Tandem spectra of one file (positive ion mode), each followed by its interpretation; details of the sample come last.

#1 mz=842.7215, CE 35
peak 95.0855 / 18 C7H11+; peak 107.0855 / 9 C8H11+; peak 109.1010 / 8 C8H13+; peak 153.8506 / 7; peak 265.2803 / 7; peak 382.7498 / 9;
peak 420.7892 / 9; peak 450.7603 / 10; peak 545.4570 / 100 C35H61O4+; peak 547.4728 / 15 C35H63O4+; peak 573.4843 / 11; peak 599.5037 / 49 C39H67O4+;
peak 649.3590 / 9; peak 654.3219 / 11
-> triacylglycerol; TG 50:5; C53H92O6; [M+NH4]+. Retention 663 s.

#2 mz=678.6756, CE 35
peak 95.0855 / 4 C7H11+; peak 143.0545 / 3; peak 252.2687 / 10 C17H34N+; peak 264.2689 / 100 C18H34N+; peak 276.9042 / 3; peak 282.2798 / 9 C18H36NO+;
peak 292.3002 / 29 C20H38N+; peak 310.3118 / 4; peak 356.2826 / 3; peak 474.9810 / 3; peak 489.5073 / 3; peak 562.4271 / 3;
peak 642.6584 / 9; peak 660.6660 / 29 C44H86NO2+ (loss of H2O)
-> Head-group and chain ions give ceramide: Cer 18:1;O2/26:0, C44H87NO3, [M+H]+. Double-bond positions are not determined. Retention 664 s.

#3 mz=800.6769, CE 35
peak 89.0597 / 9; peak 95.0855 / 4 C7H11+; peak 97.1011 / 3; peak 109.1012 / 3; peak 119.0856 / 4; peak 133.0860 / 8;
peak 135.1171 / 3; peak 161.1326 / 57 C12H17+; peak 177.1126 / 3; peak 262.2537 / 5 C18H32N+; peak 264.2691 / 3; peak 501.3952 / 24 C32H53O4+;
peak 527.4105 / 41 C34H55O4+; peak 577.5198 / 100 C37H69O4+
-> Best ion formula, uncertain: C50H90NO6+. Retention 665 s.

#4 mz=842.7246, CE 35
peak 93.0698 / 5 C7H9+; peak 95.0855 / 11 C7H11+; peak 107.0855 / 3; peak 109.1012 / 7 C8H13+; peak 121.1012 / 7 C9H13+; peak 123.1168 / 4;
peak 135.1169 / 6 C10H15+; peak 263.2373 / 4 C18H31O+; peak 543.4417 / 6 C35H59O4+; peak 545.4576 / 100 C35H61O4+; peak 547.4733 / 13 C35H63O4+; peak 571.4730 / 19 C37H63O4+;
peak 599.5044 / 47 C39H67O4+; peak 825.6974 / 7 C53H93O6+ (loss of NH3)
-> [M+NH4]+ of TG 50:5, C53H92O6 (rule-based lipid annotation). Retention 666 s.

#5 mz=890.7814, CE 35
peak 95.0855 / 22; peak 109.1011 / 16; peak 121.1012 / 13; peak 135.1168 / 12; peak 573.4886 / 27; peak 575.5043 / 100 C37H67O4+;
peak 577.5200 / 74; peak 591.4994 / 69; peak 593.5148 / 18; peak 599.5043 / 27; peak 601.5206 / 12; peak 603.5352 / 23 C39H71O4+;
peak 617.5151 / 92 C39H69O5+; peak 619.5305 / 12 C39H71O5+
-> Level 3: C55H100O7 | [M+NH4]+ | TG 52:3;O or isomer. Retention 667 s.

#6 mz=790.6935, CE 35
peak 95.0853 / 27 C7H11+; peak 109.1009 / 18 C8H13+; peak 121.1009 / 21 C9H13+; peak 491.4106 / 68 C31H55O4+; peak 493.4263 / 96 C31H57O4+; peak 495.4422 / 17 C31H59O4+;
peak 517.4261 / 84 C33H57O4+; peak 519.4416 / 59 C33H59O4+; peak 545.4575 / 20 C35H61O4+; peak 547.4730 / 22 C35H63O4+; peak 573.4885 / 33 C37H65O4+; peak 575.5040 / 100 C37H67O4+;
peak 601.5196 / 10 C39H69O4+ (loss of C10H23NO2); peak 603.5355 / 18 C39H71O4+ (loss of C10H21NO2)
-> triacylglycerol; TG 46:3; C49H88O6; [M+NH4]+. Sum composition; the individual chains are not resolved. Retention 667 s.

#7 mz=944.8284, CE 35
peak 95.0855 / 18 C7H11+; peak 135.1168 / 12 C10H15+; peak 179.1432 / 17 C12H19O+; peak 277.2171 / 25 C18H29O2+; peak 287.2375 / 14 C20H31O+; peak 599.5045 / 21 C39H67O4+;
peak 603.5359 / 47 C39H71O4+; peak 605.5513 / 51 C39H73O4+; peak 615.4998 / 37 C39H67O5+; peak 617.5140 / 100 C39H69O5+; peak 627.5347 / 19 C41H71O4+; peak 631.5675 / 18 C41H75O4+;
peak 909.7865 / 29; peak 944.8275 / 22 C59H110NO7+ precursor
-> Best ion formula, uncertain: C59H110NO7+. Retention 668 s.

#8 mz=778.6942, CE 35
peak 89.0597 / 93; peak 95.0856 / 40 C7H11+; peak 109.1010 / 34 C8H13+; peak 133.0860 / 89; peak 177.1123 / 39; peak 479.4106 / 37 C30H55O4+;
peak 481.4265 / 100 C30H57O4+; peak 507.4417 / 75 C32H59O4+; peak 519.4415 / 83 C33H59O4+; peak 524.5334 / 29 C38H68+•; peak 535.4718 / 41 C34H63O4+; peak 547.4745 / 35;
peak 561.4876 / 68 C36H65O4+; peak 563.5052 / 31 C36H67O4+
-> Likely formula C48H88O6 ([M+NH4]+, ion C48H92NO6+). Likely class: Glycerolipids. Retention 668 s.

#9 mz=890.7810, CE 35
peak 95.0853 / 18 C7H11+; peak 107.0853 / 8; peak 109.1010 / 12 C8H13+; peak 121.1010 / 9 C9H13+; peak 135.1167 / 8 C10H15+; peak 261.2215 / 12 C18H29O+;
peak 279.2321 / 12 C18H31O2+; peak 573.4882 / 17 C37H65O4+; peak 575.5042 / 20 C37H67O4+; peak 577.5200 / 100 C37H69O4+; peak 591.4992 / 75 C37H67O5+; peak 599.5048 / 14;
peak 603.5350 / 14 C39H71O4+; peak 617.5150 / 80 C39H69O5+
-> C55H100O7, [M+NH4]+: TG 52:3;O or an isomer (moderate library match). Sum composition; the individual chains are not resolved. Class: triacylglycerol. Retention 670 s.

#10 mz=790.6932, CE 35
peak 89.0598 / 17; peak 95.0856 / 25 C7H11+; peak 109.1013 / 17 C8H13+; peak 491.4106 / 69 C31H55O4+; peak 493.4264 / 58 C31H57O4+; peak 495.4423 / 22 C31H59O4+;
peak 517.4260 / 73 C33H57O4+; peak 519.4417 / 52 C33H59O4+; peak 521.4573 / 19 C33H61O4+; peak 545.4573 / 23 C35H61O4+; peak 547.4730 / 27 C35H63O4+; peak 573.4885 / 25 C37H65O4+;
peak 575.5040 / 100 C37H67O4+; peak 603.5353 / 28 C39H71O4+ (loss of C10H21NO2)
-> Lipid: TG 46:3 (C49H88O6, [M+NH4]+). Retention 670 s.

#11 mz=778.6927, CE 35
peak 89.0596 / 21; peak 95.0853 / 22 C7H11+; peak 133.0857 / 19; peak 479.4105 / 73 C30H55O4+; peak 481.4255 / 33 C30H57O4+; peak 491.4097 / 19 C31H55O4+;
peak 493.4261 / 34 C31H57O4+; peak 507.4411 / 100 C32H59O4+; peak 519.4414 / 47 C33H59O4+; peak 533.4570 / 24 C34H61O4+; peak 535.4723 / 40 C34H63O4+; peak 547.4727 / 20 C35H63O4+;
peak 561.4882 / 46 C36H65O4+; peak 589.5186 / 20 C38H69O4+ (loss of C10H23NO2)
-> Likely formula C48H88O6 ([M+NH4]+, ion C48H92NO6+). Likely class: Glycerolipids. Retention 672 s.

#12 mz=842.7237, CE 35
peak 93.0697 / 11 C7H9+; peak 95.0853 / 20 C7H11+; peak 109.1010 / 13 C8H13+; peak 121.1010 / 17 C9H13+; peak 135.1167 / 11 C10H15+; peak 261.2214 / 11 C18H29O+;
peak 543.4413 / 23 C35H59O4+; peak 545.4570 / 95 C35H61O4+; peak 547.4727 / 100 C35H63O4+; peak 571.4727 / 65 C37H63O4+; peak 573.4880 / 24 C37H65O4+; peak 597.4884 / 40 C39H65O4+;
peak 599.5038 / 37 C39H67O4+; peak 825.6967 / 11 C53H93O6+ (loss of NH3)
-> triacylglycerol; TG 50:5; C53H92O6; [M+NH4]+. Retention 672 s.

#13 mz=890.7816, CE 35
peak 93.0698 / 8; peak 95.0854 / 17 C7H11+; peak 109.1011 / 13 C8H13+; peak 135.1168 / 10 C10H15+; peak 261.2216 / 12 C18H29O+; peak 279.2320 / 10 C18H31O2+;
peak 493.3901 / 9; peak 573.4883 / 16 C37H65O4+; peak 577.5195 / 100 C37H69O4+; peak 589.4820 / 8; peak 591.4991 / 72 C37H67O5+; peak 599.5042 / 12;
peak 603.5355 / 20 C39H71O4+; peak 617.5146 / 92 C39H69O5+
-> C55H100O7, [M+NH4]+: TG 52:3;O or an isomer (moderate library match). Retention 673 s.

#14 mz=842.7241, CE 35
peak 93.0697 / 17 C7H9+; peak 95.0853 / 26 C7H11+; peak 107.0854 / 16 C8H11+; peak 109.1010 / 17 C8H13+; peak 121.1010 / 20 C9H13+; peak 543.4409 / 39 C35H59O4+;
peak 545.4568 / 100 C35H61O4+; peak 547.4724 / 85 C35H63O4+; peak 571.4722 / 68 C37H63O4+; peak 573.4877 / 33 C37H65O4+; peak 575.5043 / 16 C37H67O4+; peak 597.4877 / 34 C39H65O4+;
peak 599.5034 / 39 C39H67O4+; peak 601.5192 / 42 C39H69O4+
-> Lipid: TG 50:5 (C53H92O6, [M+NH4]+). Retention 675 s.

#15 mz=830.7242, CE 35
peak 95.0855 / 15 C7H11+; peak 107.0855 / 6 C8H11+; peak 109.1011 / 13 C8H13+; peak 121.1012 / 11 C9H13+; peak 135.1168 / 10 C10H15+; peak 383.8435 / 6;
peak 531.4418 / 12 C34H59O4+; peak 533.4573 / 100 C34H61O4+; peak 545.4573 / 39 C35H61O4+; peak 559.4727 / 49 C36H63O4+; peak 573.4889 / 33 C37H65O4+; peak 587.5043 / 27 C38H67O4+;
peak 601.5189 / 8 C39H69O4+; peak 792.7122 / 6
-> Lipid: TG 49:4 (C52H92O6, [M+NH4]+). Retention 676 s.

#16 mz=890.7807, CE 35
peak 95.0854 / 14 C7H11+; peak 109.1010 / 10 C8H13+; peak 121.1010 / 7 C9H13+; peak 135.1169 / 9 C10H15+; peak 261.2214 / 8 C18H29O+; peak 493.3904 / 8 C30H53O5+;
peak 573.4881 / 15 C37H65O4+; peak 575.5037 / 10 C37H67O4+; peak 577.5196 / 97 C37H69O4+; peak 589.4827 / 11 C37H65O5+; peak 591.4988 / 67 C37H67O5+; peak 599.5041 / 11;
peak 603.5355 / 20 C39H71O4+; peak 617.5146 / 100 C39H69O5+
-> Likely formula C55H100O7 ([M+NH4]+, ion C55H104NO7+). Likely class: Glycerolipids. Retention 677 s.

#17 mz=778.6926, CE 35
peak 89.0596 / 31; peak 95.0855 / 37 C7H11+; peak 133.0858 / 36; peak 479.4105 / 95 C30H55O4+; peak 481.4262 / 93 C30H57O4+; peak 505.4261 / 95 C32H57O4+;
peak 507.4411 / 85 C32H59O4+; peak 519.4410 / 100 C33H59O4+; peak 521.4562 / 40 C33H61O4+; peak 533.4553 / 40 C34H61O4+; peak 535.4726 / 32 C34H63O4+; peak 561.4883 / 60 C36H65O4+;
peak 563.5047 / 51 C36H67O4+; peak 577.5189 / 38 C37H69O4+
-> Composition C48H92NO6+; not identified further. Likely class: Glycerolipids. Retention 678 s.

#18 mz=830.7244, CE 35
peak 95.0854 / 10 C7H11+; peak 109.1010 / 5 C8H13+; peak 121.1011 / 7 C9H13+; peak 263.2370 / 5 C18H31O+; peak 531.4418 / 20 C34H59O4+; peak 533.4571 / 100 C34H61O4+;
peak 535.4734 / 6 C34H63O4+; peak 545.4572 / 29 C35H61O4+; peak 559.4723 / 29 C36H63O4+; peak 573.4882 / 21 C37H65O4+; peak 587.5040 / 24 C38H67O4+; peak 599.5035 / 15 C39H67O4+;
peak 601.5200 / 14 C39H69O4+; peak 813.6959 / 8 C52H93O6+ (loss of NH3)
-> [M+NH4]+ of TG 49:4, C52H92O6 (rule-based lipid annotation). Retention 679 s.

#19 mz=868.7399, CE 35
peak 93.0697 / 17 C7H9+; peak 95.0854 / 27 C7H11+; peak 121.1010 / 20 C9H13+; peak 311.2583 / 16 C19H35O3+; peak 521.4575 / 31 C33H61O4+; peak 547.4730 / 56 C35H63O4+;
peak 569.4565 / 31 C37H61O4+; peak 571.4729 / 66 C37H63O4+; peak 573.4885 / 100 C37H65O4+; peak 595.4730 / 22 C39H63O4+; peak 597.4887 / 80 C39H65O4+; peak 599.5046 / 28 C39H67O4+;
peak 601.5204 / 16 C39H69O4+; peak 851.7125 / 18 C55H95O6+ (loss of NH3)
-> Lipid: TG 52:6 (C55H94O6, [M+NH4]+). Retention 679 s.

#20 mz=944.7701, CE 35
peak 95.0855 / 50 C7H11+; peak 131.0854 / 38 C10H11+; peak 277.2162 / 28 C18H29O2+; peak 563.5394 / 28 C37H71O3+; peak 599.5037 / 98 C39H67O4+; peak 603.5352 / 44 C39H71O4+;
peak 605.5492 / 54 C39H73O4+; peak 615.4979 / 58 C39H67O5+; peak 617.5145 / 100 C39H69O5+; peak 623.5043 / 66 C41H67O4+; peak 625.5176 / 27 C41H69O4+; peak 645.5455 / 58 C41H73O5+;
peak 647.5040 / 26 C43H67O4+; peak 909.7861 / 42
-> Likely formula C61H98O6 ([M+NH4]+, ion C61H102NO6+). Likely class: Glycerolipids. Retention 680 s.

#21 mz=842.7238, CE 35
peak 95.0854 / 16 C7H11+; peak 109.1010 / 10 C8H13+; peak 203.1794 / 16 C15H23+; peak 495.4417 / 14 C31H59O4+; peak 521.4572 / 100 C33H61O4+; peak 543.4411 / 15 C35H59O4+;
peak 545.4575 / 13 C35H61O4+; peak 569.4572 / 18 C37H61O4+; peak 571.4728 / 19 C37H63O4+; peak 573.4879 / 15 C37H65O4+; peak 575.5035 / 11 C37H67O4+; peak 597.4887 / 20 C39H65O4+;
peak 601.5196 / 14 C39H69O4+; peak 625.5205 / 21 C41H69O4+
-> triacylglycerol; TG 50:5; C53H92O6; [M+NH4]+. Retention 680 s.

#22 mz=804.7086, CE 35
peak 95.0855 / 28 C7H11+; peak 264.2688 / 97 C18H34N+; peak 265.2722 / 94; peak 505.4262 / 70 C32H57O4+; peak 507.4417 / 100 C32H59O4+; peak 519.4418 / 47 C33H59O4+;
peak 531.4427 / 29 C34H59O4+; peak 533.4575 / 54 C34H61O4+; peak 545.4578 / 38 C35H61O4+; peak 547.4731 / 32 C35H63O4+; peak 559.4719 / 27 C36H63O4+; peak 561.4879 / 33 C36H65O4+;
peak 575.5042 / 30 C37H67O4+; peak 786.7613 / 44
-> Composition C50H94NO6+; not identified further. Likely class: Glycerolipids. Retention 680 s.

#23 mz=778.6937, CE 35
peak 89.0596 / 63; peak 95.0854 / 47 C7H11+; peak 133.0859 / 60; peak 264.2690 / 53 C18H34N+; peak 265.2725 / 48; peak 479.4107 / 100 C30H55O4+;
peak 481.4273 / 38; peak 505.4258 / 76 C32H57O4+; peak 507.4421 / 68 C32H59O4+; peak 521.4572 / 80 C33H61O4+; peak 535.4742 / 46; peak 563.5023 / 33 C36H67O4+;
peak 577.5199 / 37 C37H69O4+; peak 760.7438 / 33
-> Composition C48H92NO6+; not identified further. Likely class: Glycerolipids. Retention 681 s.

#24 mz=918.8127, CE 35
peak 95.0854 / 16 C7H11+; peak 109.1010 / 9 C8H13+; peak 121.1010 / 10 C9H13+; peak 135.1168 / 7 C10H15+; peak 339.2900 / 12 C21H39O3+; peak 505.4274 / 7;
peak 521.4209 / 8 C32H57O5+; peak 573.4892 / 10 C37H65O4+; peak 601.5198 / 47 C39H69O4+; peak 603.5350 / 77 C39H71O4+; peak 605.5499 / 27 C39H73O4+; peak 617.5143 / 46 C39H69O5+;
peak 619.5298 / 100 C39H71O5+; peak 883.7737 / 7 C57H103O6+ (loss of H2O + NH3)
-> Composition C57H108NO7+; not identified further. Retention 681 s.

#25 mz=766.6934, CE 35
peak 95.0855 / 24 C7H11+; peak 109.1010 / 25 C8H13+; peak 212.9880 / 11; peak 218.2320 / 12; peak 221.9835 / 12; peak 467.3748 / 18 C28H51O5+;
peak 467.4105 / 85 C29H55O4+; peak 481.4272 / 12; peak 493.4261 / 61 C31H57O4+; peak 495.4417 / 58 C31H59O4+; peak 507.4412 / 21 C32H59O4+; peak 521.4569 / 100 C33H61O4+;
peak 549.4885 / 81 C35H65O4+; peak 577.5192 / 37 C37H69O4+ (loss of C10H23NO2)
-> [M+NH4]+ of TG 44:1, C47H88O6 (rule-based lipid annotation). Retention 682 s.

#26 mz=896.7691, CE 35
peak 95.0854 / 22 C7H11+; peak 109.1012 / 20 C8H13+; peak 467.3740 / 23 C28H51O5+; peak 493.3882 / 18 C30H53O5+; peak 495.4061 / 15 C30H55O5+; peak 549.4859 / 22 C35H65O4+;
peak 551.5031 / 25 C35H67O4+; peak 575.4948 / 13; peak 577.5187 / 20 C37H69O4+; peak 597.4847 / 15; peak 598.4919 / 25; peak 599.5031 / 100 C39H67O4+;
peak 601.5156 / 14; peak 879.7444 / 19 C57H99O6+ (loss of NH3)
-> triacylglycerol; TG 54:6; C57H98O6; [M+NH4]+. Retention 682 s.

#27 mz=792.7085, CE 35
peak 87.0440 / 17 C4H7O2+; peak 89.0596 / 76; peak 95.0855 / 26 C7H11+; peak 109.1011 / 24 C8H13+; peak 133.0859 / 77; peak 177.1123 / 38;
peak 221.1381 / 19; peak 493.3885 / 20 C30H53O5+; peak 493.4269 / 94 C31H57O4+; peak 519.4412 / 39 C33H59O4+; peak 521.4570 / 100 C33H61O4+; peak 547.4727 / 64 C35H63O4+;
peak 549.4882 / 34 C35H65O4+; peak 575.5043 / 92 C37H67O4+
-> Best ion formula, uncertain: C49H94NO6+. Retention 682 s.

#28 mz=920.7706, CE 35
peak 95.0854 / 19 C7H11+; peak 109.1010 / 14 C8H13+; peak 135.1168 / 10 C10H15+; peak 261.2214 / 11 C18H29O+; peak 263.2372 / 11 C18H31O+; peak 573.4882 / 35 C37H65O4+;
peak 601.5198 / 100 C39H69O4+; peak 603.5340 / 42 C39H71O4+; peak 605.5501 / 69 C39H73O4+; peak 607.5659 / 10 C39H75O4+; peak 621.5389 / 12; peak 623.5043 / 25 C41H67O4+;
peak 649.5197 / 23 C43H69O4+; peak 885.7899 / 27
-> Best ion formula, uncertain: C59H102NO6+. Retention 683 s.

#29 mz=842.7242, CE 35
peak 95.0854 / 14 C7H11+; peak 109.1010 / 9 C8H13+; peak 121.1010 / 9 C9H13+; peak 203.1795 / 13 C15H23+; peak 269.2267 / 11 C20H29+; peak 287.2374 / 10 C20H31O+;
peak 521.4574 / 100 C33H61O4+; peak 543.4417 / 13 C35H59O4+; peak 545.4581 / 7 C35H61O4+; peak 569.4578 / 14 C37H61O4+; peak 571.4727 / 13 C37H63O4+; peak 575.5042 / 29 C37H67O4+;
peak 597.4888 / 9 C39H65O4+; peak 599.5038 / 8 C39H67O4+
-> triacylglycerol; TG 50:5; C53H92O6; [M+NH4]+. Retention 684 s.

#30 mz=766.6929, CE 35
peak 95.0854 / 16 C7H11+; peak 97.1011 / 5 C7H13+; peak 109.1011 / 11 C8H13+; peak 121.1011 / 5 C9H13+; peak 135.1167 / 5 C10H15+; peak 183.1744 / 5 C12H23O+;
peak 211.2057 / 5 C14H27O+; peak 467.4105 / 69 C29H55O4+; peak 493.4263 / 54 C31H57O4+; peak 495.4420 / 48 C31H59O4+; peak 521.4573 / 95 C33H61O4+; peak 523.4731 / 5 C33H63O4+;
peak 549.4888 / 100 C35H65O4+; peak 577.5198 / 8 C37H69O4+ (loss of C10H23NO2)
-> Lipid: TG 44:1 (C47H88O6, [M+NH4]+). Retention 685 s.

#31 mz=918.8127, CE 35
peak 95.0856 / 18 C7H11+; peak 97.1012 / 7 C7H13+; peak 109.1013 / 11 C8H13+; peak 121.1012 / 11 C9H13+; peak 135.1169 / 8 C10H15+; peak 263.2372 / 8 C18H31O+;
peak 339.2903 / 14 C21H39O3+; peak 477.3947 / 15 C30H53O4+; peak 493.3895 / 13 C30H53O5+; peak 601.5196 / 66 C39H69O4+; peak 603.5352 / 96 C39H71O4+; peak 605.5502 / 10 C39H73O4+;
peak 617.5145 / 18 C39H69O5+; peak 619.5302 / 100 C39H71O5+
-> Composition C57H108NO7+; not identified further. Likely class: Glycerolipids. Retention 685 s.

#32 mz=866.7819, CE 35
peak 95.0855 / 15 C7H11+; peak 109.1011 / 10 C8H13+; peak 239.2362 / 6 C16H31O+; peak 245.2267 / 5 C18H29+; peak 263.2372 / 8 C18H31O+; peak 313.2742 / 15 C19H37O3+;
peak 451.3802 / 18 C31H49NO+•; peak 467.3749 / 17 C31H49NO2+•; peak 551.5043 / 100 C35H67O4+; peak 575.5042 / 71; peak 577.5195 / 5 C37H69O4+; peak 593.5146 / 85 C37H69O5+;
peak 798.6657 / 10; peak 849.7530 / 6 C53H101O7+ (loss of NH3)
-> Best ion formula, uncertain: C53H104NO7+. Retention 686 s.

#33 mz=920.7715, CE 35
peak 95.0855 / 42 C7H11+; peak 337.2742 / 28 C21H37O3+; peak 573.4884 / 53 C37H65O4+; peak 599.5043 / 100 C39H67O4+; peak 601.5198 / 88 C39H69O4+; peak 602.5236 / 33;
peak 603.5312 / 63; peak 604.5397 / 58; peak 605.5467 / 96; peak 619.5287 / 28 C39H71O5+; peak 620.5340 / 52; peak 621.5375 / 71;
peak 623.5042 / 69 C41H67O4+; peak 649.5200 / 38 C43H69O4+
-> Best ion formula, uncertain: C59H102NO6+. Retention 686 s.

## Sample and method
Species: Homo sapiens
Mass spectrometer: Obitrap ID-X Tribrid
Method: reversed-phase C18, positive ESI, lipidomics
Decomposition stage: Fresh
Time: 2-10 days (fresh, pre-placement)
Clinical group: deceased body donor
Material: tibial bone
Data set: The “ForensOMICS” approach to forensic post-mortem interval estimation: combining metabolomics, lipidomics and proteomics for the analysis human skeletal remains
